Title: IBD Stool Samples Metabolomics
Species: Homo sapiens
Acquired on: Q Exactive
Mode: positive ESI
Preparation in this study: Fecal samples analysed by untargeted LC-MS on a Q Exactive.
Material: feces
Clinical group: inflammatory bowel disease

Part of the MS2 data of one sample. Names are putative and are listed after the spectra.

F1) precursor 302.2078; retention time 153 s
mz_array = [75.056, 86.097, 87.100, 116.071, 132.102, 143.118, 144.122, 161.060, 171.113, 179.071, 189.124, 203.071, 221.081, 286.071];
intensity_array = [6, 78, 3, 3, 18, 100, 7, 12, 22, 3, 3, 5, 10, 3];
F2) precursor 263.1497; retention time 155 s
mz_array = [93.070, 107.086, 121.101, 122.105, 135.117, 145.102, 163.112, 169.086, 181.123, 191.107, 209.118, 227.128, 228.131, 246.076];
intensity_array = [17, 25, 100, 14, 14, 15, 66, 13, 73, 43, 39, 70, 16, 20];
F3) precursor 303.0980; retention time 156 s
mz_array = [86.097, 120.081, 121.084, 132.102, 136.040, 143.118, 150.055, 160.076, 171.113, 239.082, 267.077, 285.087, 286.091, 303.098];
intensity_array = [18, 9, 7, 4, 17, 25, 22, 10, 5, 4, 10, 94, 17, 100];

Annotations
F1 (302.2078): Level 3: related to the [M+H]+ ion of ValylIsoleucine, CCC(C)C(NC(=O)C(N)C(C)C)C(=O)O, with +C3H5NO (+71.0371 Da). Likely C14H27N3O4, observed as [M+H]+. The link is tentative.
Assigned peaks: 143.118 C7H15N2O+ (loss of C7H13NO3); 132.102 C6H14NO2+ (loss of C8H14N2O2); 116.071 C5H10NO2+ (loss of C9H18N2O2); 86.097 C5H12N+
F2 (263.1497): Likely formula C12H22O6 ([M+H]+, ion C12H23O6+).
Assigned peaks: 227.128 C12H19O4+ (loss of 2 H2O); 209.118 C12H17O3+ (loss of 3 H2O); 191.107 C12H15O2+ (loss of H8O4); 181.123 C11H17O2+ (loss of CH6O4); 169.086 C9H13O3+ (loss of C3H10O3); 163.112 C11H15O+ (loss of CH8O5); 145.102 C11H13+ (loss of CH10O6); 135.117 C10H15+ (loss of C2H8O6); 121.101 C9H13+ (loss of C3H10O6); 107.086 C8H11+ (loss of C4H12O6); 93.070 C7H9+ (loss of C5H14O6)
F3 (303.0980): Likely formula C15H14N2O5 ([M+H]+, ion C15H15N2O5+).
Assigned peaks: 303.098 C15H15N2O5+ precursor; 285.087 C15H13N2O4+ (loss of H2O); 267.077 C15H11N2O3+ (loss of 2 H2O); 160.076 C10H10NO+ (loss of C5H5NO4); 150.055 C8H8NO2+ (loss of C7H7NO3); 136.040 C7H6NO2+ (loss of C8H9NO3); 120.081 C8H10N+ (loss of C7H5NO5)
